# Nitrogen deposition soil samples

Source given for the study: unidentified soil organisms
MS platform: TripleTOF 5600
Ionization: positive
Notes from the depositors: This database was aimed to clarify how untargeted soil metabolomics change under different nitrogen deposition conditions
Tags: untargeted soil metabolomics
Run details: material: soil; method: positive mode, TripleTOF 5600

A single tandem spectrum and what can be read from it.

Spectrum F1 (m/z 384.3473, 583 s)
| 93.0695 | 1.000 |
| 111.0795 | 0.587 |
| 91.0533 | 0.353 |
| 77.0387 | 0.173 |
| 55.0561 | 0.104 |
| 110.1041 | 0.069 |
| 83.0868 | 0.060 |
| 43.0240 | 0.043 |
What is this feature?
Assigned ions: 111.0795 C7H11O+, 93.0695 C7H9+, 91.0533 C7H7+, 77.0387 C6H5+. Ion formula C23H46NO3+; adduct and structure open. (p = 0.93)
